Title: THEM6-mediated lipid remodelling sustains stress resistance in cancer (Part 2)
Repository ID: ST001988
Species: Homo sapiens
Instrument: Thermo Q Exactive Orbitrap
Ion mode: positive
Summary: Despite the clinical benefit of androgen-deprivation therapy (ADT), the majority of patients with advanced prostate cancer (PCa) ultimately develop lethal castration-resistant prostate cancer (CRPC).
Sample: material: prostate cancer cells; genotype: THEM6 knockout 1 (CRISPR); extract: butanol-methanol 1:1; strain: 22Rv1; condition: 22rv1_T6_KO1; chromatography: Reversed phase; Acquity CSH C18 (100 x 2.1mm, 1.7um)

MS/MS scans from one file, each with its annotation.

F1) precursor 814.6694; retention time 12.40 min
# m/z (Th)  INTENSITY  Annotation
57.0335  6  C3H5O+
59.0494  8  C3H7O+
184.0723  24  C5H15NO4P+
194.8934  8
234.0201  6
246.2589  6
339.2891  100  C21H39O3+
476.3819  9
534.2518  7
541.4715  9
Interpretation: The ion is C47H93NO7P+. Class: Glycerophospholipids.

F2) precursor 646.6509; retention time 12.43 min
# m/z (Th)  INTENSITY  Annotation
250.2528  5  C17H32N+
252.2681  9  C17H34N+
264.2684  100  C18H34N+
278.2840  10  C19H36N+
282.2791  13  C18H36NO+
628.6378  3
646.6481  8  C43H84NO2+ (precursor)
Interpretation: Head-group and chain ions give ceramide: Cer 18:1;O2/25:0, C43H85NO3, [M+H-H2O]+.

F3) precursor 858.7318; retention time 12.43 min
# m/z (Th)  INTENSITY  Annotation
184.0733  100  C5H15NO4P+
858.7308  3  C50H101NO7P+ (precursor)
Interpretation: Level 3: PC O-42:1 | C50H100NO7P | [M+H]+.

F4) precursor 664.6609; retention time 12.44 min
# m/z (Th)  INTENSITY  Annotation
250.2533  5  C17H32N+
252.2685  8  C17H34N+
264.2684  100  C18H34N+
278.2833  7  C19H36N+
282.2787  13  C18H36NO+
496.2681  8
552.3304  7
608.3915  5
628.6365  3
646.6516  11  C43H84NO2+ (H2O lost)
Interpretation: [M+H]+ of Cer 18:1;O2/25:0, C43H85NO3 (rule-based lipid annotation).

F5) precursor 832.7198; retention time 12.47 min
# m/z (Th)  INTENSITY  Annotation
166.0864  15  C9H12NO2+
184.0734  100  C5H15NO4P+
206.1180  13  C12H16NO2+
490.5746  3
Interpretation: [M+H]+ of PC O-40:0, C48H98NO7P (rule-based lipid annotation).

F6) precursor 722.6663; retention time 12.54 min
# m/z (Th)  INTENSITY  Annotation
59.0606  14
313.2728  21  C19H37O3+
339.2903  100  C21H39O3+
348.8389  12
406.8084  12
423.3825  64  C27H51O3+
449.4012  13
508.7609  13
526.7719  16
687.6320  72
Interpretation: diacylglycerol; DG 18:1_24:1; C45H84O5; [M+NH4]+.

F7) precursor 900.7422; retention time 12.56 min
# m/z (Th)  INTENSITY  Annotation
184.0734  100  C5H15NO4P+
900.7445  3  C52H103NO8P+ (precursor)
Interpretation: Ion C52H103NO8P+, likely [M+H]+ of C52H102NO8P; structure open. Class: Glycerophospholipids.

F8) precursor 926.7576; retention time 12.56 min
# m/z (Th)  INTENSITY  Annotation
184.0733  100  C5H15NO4P+
926.7546  4  C54H105NO8P+ (precursor)
Interpretation: Lipid PC 46:2 (C54H104NO8P, [M+H]+); chains and positions are not fixed.

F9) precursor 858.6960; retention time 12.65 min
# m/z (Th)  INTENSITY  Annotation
71.0858  4  C5H11+
97.1012  3
108.0954  3
184.0736  17  C5H15NO4P+
265.2531  4  C18H33O+
266.1225  4
717.6738  100  C47H89O4+ (C2H8NO4P lost)
743.1033  4
Interpretation: The ion is C49H97NO8P+. Class: Glycerophospholipids.

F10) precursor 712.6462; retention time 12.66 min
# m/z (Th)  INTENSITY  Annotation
95.0853  13  C7H11+
153.1616  11
163.1783  11
203.7968  12
435.9628  12
439.3776  58  C27H51O4+
445.8494  13
467.4089  51  C29H55O4+
495.4403  100  C31H59O4+
662.5460  14
Interpretation: [M+NH4]+ of TG 40:0, C43H82O6 (rule-based lipid annotation).

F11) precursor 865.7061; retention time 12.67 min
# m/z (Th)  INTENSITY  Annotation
95.0854  4
109.1010  4
123.1164  4
196.0732  4
197.0808  100  C10H13O4+
198.0847  7
231.1708  4
245.2275  4
432.5042  4
865.7064  14  C59H93O4+ (precursor)
Interpretation: The ion is C59H93O4+. This ion alone may not settle the call.

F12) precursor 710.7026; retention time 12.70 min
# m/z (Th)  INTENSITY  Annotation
59.0495  9  C3H7O+
60.0446  21  C2H6NO+
70.8928  9
184.2335  10
293.8391  12
314.3076  13
692.6942  100  C45H90NO3+ (H2O lost)
Interpretation: Lipid Cer 45:0;O3 (C45H91NO4, [M+H]+); chains and positions are not fixed.

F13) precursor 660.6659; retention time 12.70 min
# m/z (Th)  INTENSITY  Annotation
67.0984  4
79.9555  3
116.0441  4
264.2680  62  C18H34N+
280.2979  5
282.2805  8
292.2992  100  C20H38N+
310.3099  9  C20H40NO+
642.6438  6
660.6635  17  C44H86NO2+ (precursor)
Interpretation: ceramide; Cer 44:1;O2; C44H87NO3; [M+H-H2O]+. Only the total of carbons and double bonds is known.

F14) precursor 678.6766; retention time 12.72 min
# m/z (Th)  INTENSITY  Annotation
252.2688  8  C17H34N+
264.2687  100  C18H34N+
280.3024  7
282.2783  13  C18H36NO+
292.2995  81  C20H38N+
310.3105  12  C20H40NO+
660.6600  14
Interpretation: ceramide; Cer 44:1;O2; C44H87NO3; [M+H]+.

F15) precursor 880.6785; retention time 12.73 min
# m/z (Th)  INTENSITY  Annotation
114.8688  12
120.9659  25
149.0237  13  C8H5O3+
164.0081  100
382.0760  13
624.1222  13
717.6807  16  C50H87NO+•
739.6552  52
837.6284  17
880.6711  63  C51H95NO8P+ (precursor)
Interpretation: Fragments are those of a phosphatidylethanolamine. Mass fits PE 46:4, C51H94NO8P, as [M+H]+.

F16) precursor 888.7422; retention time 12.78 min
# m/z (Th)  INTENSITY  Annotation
184.0732  100  C5H15NO4P+
197.0008  3
215.2189  3
260.1727  4
742.9562  4
868.9992  4
Interpretation: Level 3: PC 43:0 | C51H102NO8P | [M+H]+.

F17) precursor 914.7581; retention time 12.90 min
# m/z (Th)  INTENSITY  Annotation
184.0733  100  C5H15NO4P+
Interpretation: [M+H]+ of PC 45:1, C53H104NO8P (rule-based lipid annotation).

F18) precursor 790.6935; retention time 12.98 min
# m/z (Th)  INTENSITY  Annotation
74.0767  16
77.0667  18
235.2645  20
500.9178  20
519.4383  100
547.4702  42  C35H63O4+
655.9079  22
Interpretation: Level 3: TG 46:3 | C49H88O6 | [M+NH4]+.

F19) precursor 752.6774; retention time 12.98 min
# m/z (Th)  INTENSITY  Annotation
59.0495  23  C3H7O+
88.1120  100
219.2113  31  C16H27+
435.9950  23
440.7732  23
481.4238  89  C30H57O4+
509.4564  28  C32H61O4+
521.4553  27  C33H61O4+
642.4576  26
694.5862  26
Interpretation: The ion is C46H90NO6+. Class: Glycerolipids.

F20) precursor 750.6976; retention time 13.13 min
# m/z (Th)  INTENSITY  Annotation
88.1121  100
339.2902  21  C21H39O3+
451.4141  20  C29H55O3+
715.6601  15  C47H87O4+ (H2O + NH3 lost)
Interpretation: The ion is C47H92NO5+. Class: Glycerolipids.

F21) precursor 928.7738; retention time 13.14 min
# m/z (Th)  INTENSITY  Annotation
184.0733  100  C5H15NO4P+
928.7745  4  C54H107NO8P+ (precursor)
Interpretation: Lipid PC 46:1 (C54H106NO8P, [M+H]+); chains and positions are not fixed.

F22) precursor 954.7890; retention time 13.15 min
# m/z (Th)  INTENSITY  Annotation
184.0733  100  C5H15NO4P+
954.7961  4  C56H109NO8P+ (precursor)
Interpretation: Lipid PC 48:2 (C56H108NO8P, [M+H]+); chains and positions are not fixed.

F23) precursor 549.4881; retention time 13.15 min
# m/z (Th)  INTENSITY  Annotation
69.0699  16  C5H9+
71.0857  12  C5H11+
81.0699  16  C6H9+
85.1013  14  C6H13+
95.0855  24  C7H11+
97.1012  16  C7H13+
109.1011  17  C8H13+
211.2055  15  C14H27O+
265.2531  12  C18H33O+
549.4877  100  C35H65O4+ (precursor)
Interpretation: Ion C35H65O4+, likely [M+H-H2O]+ of C35H66O5; structure open. Class: Glycerolipids.

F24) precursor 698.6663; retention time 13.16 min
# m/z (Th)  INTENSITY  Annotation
71.0857  5  C5H11+
85.1011  6  C6H13+
95.0854  6  C7H11+
280.9487  5
313.2731  100  C19H37O3+
387.8908  5
404.8465  7
425.3981  75  C27H53O3+
428.7473  5
663.6265  78  C43H83O4+ (H2O + NH3 lost)
Interpretation: Head-group and chain ions give diacylglycerol: DG 16:0_24:0, C43H84O5, [M+NH4]+.

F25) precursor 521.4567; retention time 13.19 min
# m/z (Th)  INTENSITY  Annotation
57.0703  14  C4H9+
69.0702  10  C5H9+
71.0856  9  C5H11+
81.0699  27  C6H9+
85.1010  9  C6H13+
95.0854  29  C7H11+
97.1014  17  C7H13+
121.1010  9  C9H13+
211.2067  12
521.4562  100  C33H61O4+ (precursor)
Interpretation: The ion is C33H61O4+. Class: Glycerolipids.

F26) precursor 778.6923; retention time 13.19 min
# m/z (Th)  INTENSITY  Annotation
95.0855  11  C7H11+
97.1015  9  C7H13+
116.1435  100
219.2091  10
285.2431  11  C17H33O3+
493.4235  12  C31H57O4+
507.4399  75  C32H59O4+
521.4536  14
533.4534  13
535.4692  40
Interpretation: The ion is C48H92NO6+. Class: Glycerolipids.

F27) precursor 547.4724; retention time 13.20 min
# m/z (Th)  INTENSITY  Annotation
69.0700  18  C5H9+
81.0699  24  C6H9+
83.0855  19  C6H11+
95.0855  21  C7H11+
97.1013  19  C7H13+
121.1011  21  C9H13+
135.1164  19  C10H15+
219.2109  14  C16H27+
237.2209  29  C16H29O+
547.4722  100  C35H63O4+ (precursor)
Interpretation: The ion is C35H63O4+. Class: Glycerolipids.

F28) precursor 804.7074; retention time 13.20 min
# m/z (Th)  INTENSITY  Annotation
59.0494  16  C3H7O+
95.0850  17  C7H11+
261.0798  12
311.2575  19  C19H35O3+
333.3901  11
519.4376  16
533.4565  100  C34H61O4+
547.4692  40
561.4845  24
696.1106  14
Interpretation: The ion is C50H94NO6+. Class: Glycerolipids.

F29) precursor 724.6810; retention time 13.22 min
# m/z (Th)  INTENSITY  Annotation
57.0701  8  C4H9+
83.0855  9  C6H11+
95.0855  10  C7H11+
97.1011  10  C7H13+
311.2588  27  C19H35O3+
313.2729  12  C19H37O3+
339.2891  92  C21H39O3+
425.3983  97  C27H53O3+
453.4291  33  C29H57O3+
689.6437  100  C45H85O4+ (H2O + NH3 lost)
Interpretation: [M+NH4]+ of DG 42:1, C45H86O5 (rule-based lipid annotation).

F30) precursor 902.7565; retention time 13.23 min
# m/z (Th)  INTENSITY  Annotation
184.0733  100  C5H15NO4P+
Interpretation: PC 44:0, C52H104NO8P, [M+H]+; phosphatidylcholine by its class-specific fragments. Only the total of carbons and double bonds is known.

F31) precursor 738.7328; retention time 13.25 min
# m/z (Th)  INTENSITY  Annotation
60.0446  32  C2H6NO+
316.3654  7
374.3618  10  C22H48NO3+
523.4561  11
702.7140  8  C47H92NO2+ (2 H2O lost)
720.7252  100  C47H94NO3+ (H2O lost)
Interpretation: Lipid Cer 47:0;O3 (C47H95NO4, [M+H]+); chains and positions are not fixed.

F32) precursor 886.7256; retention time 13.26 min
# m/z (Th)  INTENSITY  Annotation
85.1013  5  C6H13+
97.1016  6  C7H13+
174.7999  5
219.8561  5
265.2520  6  C18H33O+
452.0448  5
541.4715  5
617.0916  5
692.4469  6
745.7060  100  C49H93O4+ (C2H8NO4P lost)
Interpretation: PE 46:1, C51H100NO8P, [M+H]+; phosphatidylethanolamine by its class-specific fragments. Only the total of carbons and double bonds is known.

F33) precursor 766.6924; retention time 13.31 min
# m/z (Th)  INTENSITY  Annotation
95.0856  10  C7H11+
135.1168  9  C10H15+
211.2067  9
467.4099  41  C29H55O4+
493.4245  70  C31H57O4+
495.4394  100  C31H59O4+
521.4553  95  C33H61O4+
523.4711  35  C33H63O4+
549.4859  30  C35H65O4+
577.5176  19  C37H69O4+ (C10H23NO2 lost)
Interpretation: Level 3: TG 44:1 | C47H88O6 | [M+NH4]+.

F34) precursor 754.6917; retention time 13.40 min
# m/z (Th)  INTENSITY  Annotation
96.9910  13
216.8106  12
300.2032  12
300.7724  13
481.4241  60  C30H57O4+
495.4402  51  C31H59O4+
509.4537  100
523.4673  18
537.4892  15  C34H65O4+
616.9650  14
Interpretation: triacylglycerol; TG 43:0; C46H88O6; [M+NH4]+. Sum composition; the individual chains are not resolved.

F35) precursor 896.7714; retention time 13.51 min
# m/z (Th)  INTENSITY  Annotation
67.0543  8  C5H7+
81.0699  7  C6H9+
109.1018  5  C8H13+
141.8799  6
198.2143  6
248.2014  6  C16H26NO+
263.2362  7  C18H31O+
570.0168  6
599.5050  100  C39H67O4+
Interpretation: [M+NH4]+ of TG 54:6, C57H98O6 (rule-based lipid annotation).

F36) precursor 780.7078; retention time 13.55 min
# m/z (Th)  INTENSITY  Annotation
109.1016  14  C8H13+
116.1435  14
481.4234  35  C30H57O4+
495.4358  12
507.4382  50
509.4567  100  C32H61O4+
521.4540  49
535.4706  56  C34H63O4+
549.4857  20  C35H65O4+
563.5107  14
Interpretation: The ion is C48H94NO6+. Class: Glycerolipids.

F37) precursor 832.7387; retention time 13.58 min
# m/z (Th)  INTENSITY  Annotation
59.0494  24  C3H7O+
95.0854  32  C7H11+
166.0863  35  C9H12NO2+
206.1206  21
246.8752  21
300.8866  21
455.1497  22
513.6653  33
547.4707  35  C35H63O4+
561.4861  100  C36H65O4+
Interpretation: The ion is C52H98NO6+. Class: Glycerolipids.

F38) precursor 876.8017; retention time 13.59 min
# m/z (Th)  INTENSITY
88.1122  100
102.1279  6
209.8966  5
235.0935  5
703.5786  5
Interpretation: The ion is C55H106NO6+.
